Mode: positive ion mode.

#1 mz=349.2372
81.070   4.2% C6H9+; 91.054   4.6% C7H7+; 93.070   4.6% C7H9+; 95.085   5.8% C7H11+; 107.086   10.6% C8H11+; 109.101   7.5% C8H13+;
119.086   2.6%; 121.101   12.0% C9H13+; 133.101   2.5%; 135.116   4.6% C10H15+; 145.102   1.6%; 147.117   2.2%;
149.132   1.6%; 159.117   1.7%; 161.132   2.1%; 163.111   1.5%; 167.106   1.2%; 173.133   1.5%;
175.148   1.2%; 181.122   1.3%; 183.117   1.7%; 197.133   1.5%; 208.212   1.2%; 211.148   1.3%;
217.122   1.2%; 227.179   1.3%; 253.194   1.2%; 271.205   6.8% C19H27O+ loss of C2H6O3; 275.164   2.6%; 287.200   1.3%;
289.216   4.7% C19H29O2+ loss of C2H4O2; 295.205   1.4%; 313.216   5.2% C21H29O2+ loss of 2 H2O; 331.226   74.5% C21H31O3+ loss of H2O; 332.229   13.1%; 349.237   100.0% precursor
Annotation: Ion C21H33O4+, likely [M+H]+ of C21H32O4; structure open. Class: Prenol lipids. RT = 311 s.
Candidates for C21H32O4 [M+H]+, with the chance of each: Alfadolone, CC12CC(=O)C3C(CCC4CC(O)CCC43C)C1CCC2C(=O)CO: 0.40 | CC(=O)C1(O)CCC2C3CCC4CC(O)CCC4(C)C3C(=O)CC21C: 0.06 | none of these: 0.54

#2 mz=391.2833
81.070   16.8% C6H9+; 93.070   9.1% C7H9+; 95.086   19.0% C7H11+; 99.044   5.4% C5H7O2+; 105.070   18.6% C8H9+; 107.085   14.6% C8H11+;
109.101   11.4% C8H13+; 119.085   13.1% C9H11+; 121.101   13.3% C9H13+; 131.085   11.7% C10H11+; 133.101   21.9% C10H13+; 135.117   12.9% C10H15+;
145.101   16.9% C11H13+; 147.117   19.4% C11H15+; 149.132   11.5% C11H17+; 157.101   8.8% C12H13+; 159.117   67.3% C12H15+; 161.132   18.7% C12H17+;
171.117   7.2% C13H15+; 173.133   17.4% C13H17+; 175.112   6.2% C12H15O+; 175.148   5.3% C13H19+; 177.128   10.2% C12H17O+; 185.132   14.5% C14H17+;
187.148   9.5% C14H19+; 193.122   5.2% C12H17O2+; 199.148   17.3% C15H19+; 201.164   7.0% C15H21+; 213.164   16.2% C16H21+; 215.178   6.0% C16H23+;
319.242   6.5% C24H31+ loss of H8O4; 337.252   12.6% C24H33O+ loss of 3 H2O; 355.263   86.3% C24H35O2+ loss of 2 H2O; 356.267   10.1%; 373.273   100.0% C24H37O3+ loss of H2O; 374.278   13.5%
Annotation: Ion C24H39O4+, likely [M+H]+ of C24H38O4; structure open. RT = 312 s.
Candidates for C24H38O4 [M+H]+, with the chance of each: CC(CCC(=O)O)C1CCC2C3CC(=O)C4CC(O)CCC4(C)C3CCC12C: 0.09 | 3beta,7beta-Dihydroxychol-5-en-24-oic Acid, CC(CCC(=O)O)C1CCC2C3C(O)C=C4CC(O)CCC4(C)C3CCC12C: 0.05 | none of these: 0.86

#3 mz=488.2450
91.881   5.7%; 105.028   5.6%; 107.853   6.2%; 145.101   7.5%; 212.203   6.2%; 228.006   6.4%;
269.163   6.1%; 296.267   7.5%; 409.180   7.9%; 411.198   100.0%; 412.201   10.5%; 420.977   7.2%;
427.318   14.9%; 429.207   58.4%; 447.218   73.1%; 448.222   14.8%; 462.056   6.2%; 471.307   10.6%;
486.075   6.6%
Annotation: Unassigned. RT = 312 s

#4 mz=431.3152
67.055   6.1% C5H7+; 81.070   16.0% C6H9+; 93.070   11.5% C7H9+; 95.085   26.0% C7H11+; 101.060   17.0% C5H9O2+; 105.070   17.0% C8H9+;
107.085   23.9% C8H11+; 109.101   6.9% C8H13+; 113.096   16.1% C7H13O+; 119.086   17.4% C9H11+; 121.101   13.5% C9H13+; 131.086   7.3% C10H11+;
133.102   19.2% C10H13+; 135.117   12.8% C10H15+; 145.101   33.3% C11H13+; 147.116   26.0% C11H15+; 149.133   5.8% C11H17+; 157.102   13.0% C12H13+;
159.117   36.8% C12H15+; 161.133   16.9% C12H17+; 171.118   14.6% C13H15+; 173.133   19.1% C13H17+; 187.148   11.6% C14H19+; 199.149   20.7% C15H19+;
213.164   25.1% C16H21+; 215.181   6.1%; 227.179   6.5% C17H23+; 253.196   15.7% C19H25+; 255.212   14.3% C19H27+; 305.211   18.3% C19H29O3+;
355.264   20.3% C24H35O2+ loss of C3H8O2; 367.301   17.1%; 373.273   46.8% C24H37O3+ loss of C3H6O; 391.284   7.5% C24H39O4+ loss of C3H4; 413.305   100.0% C27H41O3+ loss of H2O; 414.308   15.2%
Annotation: The ion is C27H43O4+. Class: Steroids and steroid derivatives. RT = 312 s

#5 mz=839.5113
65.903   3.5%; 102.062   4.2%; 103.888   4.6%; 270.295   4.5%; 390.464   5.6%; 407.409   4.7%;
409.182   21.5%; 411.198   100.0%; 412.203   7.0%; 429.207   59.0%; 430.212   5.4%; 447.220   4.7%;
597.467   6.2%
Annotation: Not annotated. RT = 313 s

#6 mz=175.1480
55.055   0.6%; 67.055   2.4% C5H7+; 69.070   1.1%; 72.953   0.6%; 79.054   2.7% C6H7+ loss of C7H12; 81.070   17.3% C6H9+ loss of C7H10;
83.085   0.7%; 91.054   8.6% C7H7+ loss of C6H12; 93.070   14.2% C7H9+ loss of C6H10; 95.086   15.1% C7H11+ loss of C6H8; 98.984   0.7%; 105.070   19.2% C8H9+ loss of C5H10;
107.086   6.5% C8H11+ loss of C5H8; 109.101   1.1%; 117.069   0.5%; 119.085   30.4% C9H11+ loss of C4H8; 120.089   0.7%; 121.101   0.9%;
129.070   0.7%; 131.085   0.7%; 133.101   26.6% C10H13+ loss of C3H6; 133.928   0.8%; 135.044   0.7%; 145.100   0.8%;
146.005   0.7%; 147.117   18.0% C11H15+ loss of C2H4; 148.120   1.0%; 151.938   3.8%; 157.101   2.3%; 173.133   0.7%;
175.148   100.0% precursor
Annotation: The ion is C13H19+. RT = 313 s.
Candidates for C13H20O [M+H-H2O]+, with the chance of each: 2,5,5-trimethyl-1,3,6,7-tetrahydronaphthalen-2-ol, CC1(O)CC=C2C(=CCCC2(C)C)C1: 0.12 | CC1=CC2=CC(O)CC(C)(C)C2CC1 (in silico): 0.03 | none of these: 0.85

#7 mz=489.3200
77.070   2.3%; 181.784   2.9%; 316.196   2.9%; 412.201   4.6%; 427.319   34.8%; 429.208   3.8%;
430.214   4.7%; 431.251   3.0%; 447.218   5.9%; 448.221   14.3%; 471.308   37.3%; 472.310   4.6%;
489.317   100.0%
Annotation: Unassigned. RT = 313 s

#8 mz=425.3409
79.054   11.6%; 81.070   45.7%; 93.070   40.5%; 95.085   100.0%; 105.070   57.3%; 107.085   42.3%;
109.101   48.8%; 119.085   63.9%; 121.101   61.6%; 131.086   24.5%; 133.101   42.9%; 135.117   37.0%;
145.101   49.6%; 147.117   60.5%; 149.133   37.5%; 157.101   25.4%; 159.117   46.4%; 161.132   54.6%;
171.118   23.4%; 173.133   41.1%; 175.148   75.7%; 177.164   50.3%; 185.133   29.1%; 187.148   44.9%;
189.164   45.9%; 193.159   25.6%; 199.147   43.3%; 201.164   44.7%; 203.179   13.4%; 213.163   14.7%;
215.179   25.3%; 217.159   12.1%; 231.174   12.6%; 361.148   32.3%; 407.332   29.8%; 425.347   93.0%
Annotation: Unknown. RT = 314 s

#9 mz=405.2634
81.070   7.6% C6H9+; 93.070   3.2% C7H9+; 95.086   6.1% C7H11+; 107.085   5.0% C8H11+; 121.101   5.8% C9H13+; 129.151   3.1%;
131.085   3.5% C10H11+; 133.101   14.3% C10H13+; 135.117   6.6% C10H15+; 145.101   4.7% C11H13+; 147.117   5.8% C11H15+; 149.096   5.8% C10H13O+;
150.043   3.1%; 157.102   5.0% C12H13+; 159.117   12.2% C12H15+; 161.097   5.7% C11H13O+; 161.133   3.6% C12H17+; 173.096   20.3% C12H13O+;
173.132   5.3% C13H17+; 175.112   15.0% C12H15O+; 177.127   6.9% C12H17O+; 179.107   4.8% C11H15O2+; 191.106   5.3% C12H15O2+; 213.164   3.7% C16H21+;
287.337   3.8%; 333.223   5.7%; 351.232   7.3% C24H31O2+ loss of 3 H2O; 363.168   4.0%; 369.241   7.5%; 405.264   100.0% precursor
Annotation: Ion C24H37O5+, likely [M+H]+ of C24H36O5; structure open. Class: Steroids and steroid derivatives. RT = 314 s

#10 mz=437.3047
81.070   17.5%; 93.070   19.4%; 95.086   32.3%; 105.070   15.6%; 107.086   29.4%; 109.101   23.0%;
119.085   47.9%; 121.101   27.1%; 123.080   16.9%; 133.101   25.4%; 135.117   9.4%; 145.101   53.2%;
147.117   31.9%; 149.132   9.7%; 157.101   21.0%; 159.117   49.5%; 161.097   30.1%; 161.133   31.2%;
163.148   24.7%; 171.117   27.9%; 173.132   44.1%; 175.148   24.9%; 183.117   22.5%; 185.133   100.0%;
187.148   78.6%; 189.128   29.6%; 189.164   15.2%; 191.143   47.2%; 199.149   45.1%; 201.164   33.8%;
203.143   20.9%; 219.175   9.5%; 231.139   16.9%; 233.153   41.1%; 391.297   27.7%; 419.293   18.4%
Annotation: Not annotated. RT = 315 s

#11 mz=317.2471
67.055   5.6% C5H7+; 69.070   8.3% C5H9+; 79.054   6.5% C6H7+; 81.070   23.8% C6H9+; 83.086   5.8% C6H11+; 93.070   30.1% C7H9+;
95.086   36.9% C7H11+; 105.070   7.5% C8H9+; 107.086   32.1% C8H11+; 109.101   21.7% C8H13+; 119.086   12.2% C9H11+; 121.101   30.2% C9H13+;
123.117   12.7% C9H15+; 133.101   15.3% C10H13+; 135.117   18.6% C10H15+; 137.132   5.1% C10H17+; 147.117   16.4% C11H15+; 149.133   100.0% C11H17+;
150.136   6.6%; 153.091   6.4% C9H13O2+; 161.132   11.1% C12H17+; 163.148   16.0% C12H19+; 167.107   5.9% C10H15O2+; 173.132   7.7% C13H17+;
175.148   9.3% C13H19+; 177.164   17.6% C13H21+; 187.148   7.5% C14H19+; 189.163   11.0% C14H21+; 193.122   5.7% C12H17O2+; 203.179   5.5% C15H23+;
207.138   6.5% C13H19O2+; 221.154   5.2% C14H21O2+ loss of C7H12; 247.169   5.4% C16H23O2+ loss of C5H10; 257.226   24.9% C19H29+ loss of C2H4O2; 299.235   9.9%; 317.247   67.9% precursor
Annotation: The ion is C21H33O2+. RT = 318 s

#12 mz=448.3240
75.027   100.0% C3H7S+; 81.070   7.3% C6H9+; 92.053   30.1% C3H10NS+; 93.070   4.3% C7H9+; 95.086   4.9% C7H11+; 105.070   3.7%;
107.086   5.3% C8H11+; 119.086   4.0% C9H11+; 121.101   5.2% C9H13+; 133.101   4.6% C10H13+; 135.117   7.2% C10H15+; 145.101   3.6% C11H13+;
147.117   6.2% C11H15+; 149.133   4.6% C11H17+; 159.117   5.1% C12H15+; 161.133   12.2% C12H17+; 163.112   2.9% C11H15O+; 174.095   8.7% C8H16NOS+;
175.148   8.7% C13H19+; 177.128   4.4% C12H17O+; 185.133   3.7% C14H17+; 187.148   3.5%; 189.164   3.6% C14H21+; 199.148   2.7% C15H19+;
201.163   6.3% C15H21+; 203.143   3.3% C14H19O+; 211.148   3.2% C16H19+; 215.179   6.5% C16H23+; 227.179   3.0% C17H23+; 239.179   2.8% C18H23+;
321.257   11.1% C24H33+; 339.269   13.7% C24H35O+; 382.312   2.8% C26H40NO+ loss of CH6OS; 430.314   47.5% C27H44NOS+ loss of H2O; 431.317   6.2%; 448.325   17.8% precursor
Annotation: Level 3: related to the [M+H-H2O]+ ion of Met-CDCA, CSCCC(NC(=O)CCC(C)C1CCC2C3C(O)CC4CC(O)CCC4(C)C3CCC12C)C(=O)O, with -C2H2O2 (-58.0055 Da). Ion formula C27H46NO2S+. Treat the relationship as a lead only. RT = 318 s

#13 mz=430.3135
75.027   100.0% C3H7S+; 81.070   11.4% C6H9+; 92.053   33.1% C3H10NS+; 93.070   7.8% C7H9+; 95.086   6.1% C7H11+; 105.070   5.0% C8H9+;
107.086   8.3% C8H11+; 109.102   2.1%; 119.086   5.0% C9H11+; 121.101   8.3% C9H13+; 131.086   2.3%; 133.101   7.0% C10H13+;
135.117   8.4% C10H15+; 145.101   2.9%; 147.117   7.9% C11H15+; 149.132   5.1% C11H17+; 159.117   5.6% C12H15+; 161.133   15.9% C12H17+;
163.112   2.5%; 163.148   1.8%; 172.079   2.1%; 173.133   2.9%; 174.095   11.0% C8H16NOS+; 175.148   8.7% C13H19+;
177.127   5.1% C12H17O+; 185.133   5.4% C14H17+; 187.149   1.9%; 201.164   10.8% C15H21+; 211.149   1.7%; 215.180   9.8% C16H23+;
227.180   1.8%; 239.179   1.9%; 321.256   9.1%; 339.269   10.0% C24H35O+ loss of C3H9NS; 382.308   4.4%; 430.314   43.3% precursor
Annotation: Best ion formula, uncertain: C27H44NOS+. RT = 319 s

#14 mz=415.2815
81.070   1.3% C6H9+; 95.085   3.5% C7H11+; 97.101   0.9% C7H13+; 107.085   1.8% C8H11+; 109.101   1.6% C8H13+; 119.086   15.1% C9H11+;
133.101   3.1% C10H13+; 135.116   1.5% C10H15+; 145.101   1.8% C11H13+; 147.117   1.6% C11H15+; 159.117   1.8% C12H15+; 161.132   1.0% C12H17+;
185.133   0.9% C14H17+; 187.148   1.0% C14H19+; 303.234   0.9%; 375.250   6.8% C21H36NaO4+ loss of C3H4; 397.269   4.4%; 397.311   3.3%;
415.281   100.0% precursor
Annotation: Ion C24H40NaO4+, likely [M+Na]+ of C24H40O4; structure open. Class: Steroids and steroid derivatives. RT = 319 s.
Candidates for C24H40O4 [M+Na]+, with the chance of each: 3-keto Petromyzonol, CC(CCCO)C1CCC2C3C(O)CC4CC(=O)CCC4(C)C3CC(O)C12C: 0.06 | Deoxycholic acid, CC(CCC(=O)O)C1CCC2C3CCC4CC(O)CCC4(C)C3CC(O)C12C: 0.05 | CC(CCC(=O)O)C1CCC2C3CCC4CC(O)CCC4(C)C3C(O)CC12C: 0.03 | none of these: 0.86

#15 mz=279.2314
55.055   9.8% C4H7+; 67.055   61.4% C5H7+; 69.070   23.5% C5H9+; 71.049   6.1% C4H7O+; 79.054   12.4% C6H7+; 81.070   96.8% C6H9+;
83.086   15.2% C6H11+; 85.065   7.3% C5H9O+; 91.054   6.6% C7H7+; 93.070   25.7% C7H9+; 95.086   99.7% C7H11+; 97.065   9.4% C6H9O+;
97.101   9.8% C7H13+; 105.070   7.9% C8H9+; 107.086   20.8% C8H11+; 109.101   58.8% C8H13+; 111.080   6.2% C7H11O+; 119.086   9.3% C9H11+;
121.101   30.3% C9H13+; 123.117   28.1% C9H15+; 131.086   8.4% C10H11+; 133.101   12.2% C10H13+; 135.117   25.1% C10H15+; 137.133   15.6% C10H17+;
145.101   8.9% C11H13+; 147.117   13.6% C11H15+; 149.133   13.4% C11H17+; 159.117   8.2%; 161.133   13.6% C12H17+; 163.148   6.4% C12H19+;
173.132   8.6%; 175.147   4.9% C13H19+; 187.148   6.0%; 243.211   12.9% C18H27+ loss of 2 H2O; 261.221   32.6% C18H29O+ loss of H2O; 279.232   100.0% precursor
Annotation: The ion is C18H31O2+. Class: Fatty Acyls. RT = 319 s

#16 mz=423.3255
67.054   8.3% C5H7+; 81.070   44.0% C6H9+; 93.070   23.3% C7H9+; 95.086   69.7% C7H11+; 105.070   31.2% C8H9+; 107.085   40.2% C8H11+;
109.101   38.7% C8H13+; 119.085   39.6% C9H11+; 121.101   33.3% C9H13+; 123.117   21.2% C9H15+; 131.086   16.3% C10H11+; 133.101   54.2% C10H13+;
135.117   28.7% C10H15+; 145.101   41.0% C11H13+; 147.117   44.3% C11H15+; 149.132   26.3% C11H17+; 157.101   17.8% C12H13+; 159.117   52.9% C12H15+;
161.132   62.1% C12H17+; 163.148   20.6% C12H19+; 171.117   14.9% C13H15+; 173.133   62.2% C13H17+; 175.148   47.9% C13H19+; 177.164   7.6%;
183.116   7.3%; 185.133   9.3% C14H17+; 187.148   57.7% C14H19+; 189.164   32.5% C14H21+; 199.148   24.0%; 201.164   29.5% C15H21+;
203.180   25.3% C15H23+; 213.162   7.2%; 215.180   8.4% C16H23+; 221.154   16.6%; 405.316   17.2%; 423.325   100.0% precursor
Annotation: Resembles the [M+H-H2O]+ spectrum of a known compound (CC(=CCCC(C)C1CCC2(C)C3=CCC4C(C)(C)C(=O)CCC4(C)C3CCC12C)C(=O)O, m/z 437.3414); the precursor differs by -CH2. Ion formula C29H43O2+. Treat the relationship as a lead only. RT = 320 s

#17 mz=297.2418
55.055   16.0% C4H7+; 67.055   58.7% C5H7+; 69.070   34.6% C5H9+; 71.049   17.5% C4H7O+; 79.054   9.4% C6H7+; 81.070   100.0% C6H9+;
83.086   20.3% C6H11+; 85.065   17.8% C5H9O+; 93.070   27.1% C7H9+; 95.085   98.5% C7H11+; 97.065   6.7% C6H9O+; 97.101   21.0% C7H13+;
107.086   23.6% C8H11+; 109.101   59.1% C8H13+; 119.085   13.3% C9H11+; 121.101   27.4% C9H13+; 123.117   30.0% C9H15+; 125.096   4.7% C8H13O+;
131.086   10.6% C10H11+; 133.101   16.2% C10H13+; 135.117   27.3% C10H15+; 137.132   12.9% C10H17+; 139.112   10.9% C9H15O+; 145.101   6.7% C11H13+;
147.117   6.0% C11H15+; 149.133   11.5% C11H17+; 161.132   19.1% C12H17+; 165.128   6.0% C11H17O+; 173.133   5.3%; 179.142   5.3% C12H19O+;
187.148   5.2%; 232.928   6.4%; 243.211   12.8% C18H27+ loss of 3 H2O; 261.221   29.7% C18H29O+ loss of 2 H2O; 279.232   79.2% C18H31O2+ loss of H2O; 297.240   38.5% precursor
Annotation: The ion is C18H33O3+. RT = 320 s

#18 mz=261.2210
55.055   6.5% C4H7+; 67.054   16.2% C5H7+; 69.070   3.1% C5H9+; 79.054   14.4% C6H7+; 81.070   23.4% C6H9+; 83.086   7.6% C6H11+;
85.065   3.6% C5H9O+; 91.054   8.3% C7H7+; 93.070   22.3% C7H9+; 95.086   26.4% C7H11+; 105.070   16.6% C8H9+; 107.086   17.8% C8H11+;
109.101   11.3% C8H13+; 117.070   3.2% C9H9+; 119.086   20.4% C9H11+; 121.101   43.4% C9H13+; 123.117   3.1% C9H15+; 131.086   7.9% C10H11+;
133.101   19.4% C10H13+; 135.117   30.6% C10H15+; 145.101   14.1% C11H13+; 147.117   21.2% C11H15+; 149.133   9.7% C11H17+; 159.117   15.9% C12H15+;
160.125   2.8%; 161.132   27.6% C12H17+; 173.133   8.0% C13H17+ loss of C5H12O; 175.149   3.5% C13H19+ loss of C5H10O; 177.164   3.0% C13H21+ loss of C5H8O; 187.149   3.4%;
197.132   2.9%; 201.163   15.6% C15H21+ loss of C3H8O; 225.164   4.0%; 243.174   7.8%; 243.210   27.1% C18H27+ loss of H2O; 261.221   100.0% precursor
Annotation: The ion is C18H29O+. RT = 320 s

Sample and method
Species: Rattus norvegicus
Instrument: Q Exactive
Setting: site MI
Material: cecum
Extract: 50% MeOH
Method: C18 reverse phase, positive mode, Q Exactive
Data set: CMI - SEED - Cecum Metabolomics
Repository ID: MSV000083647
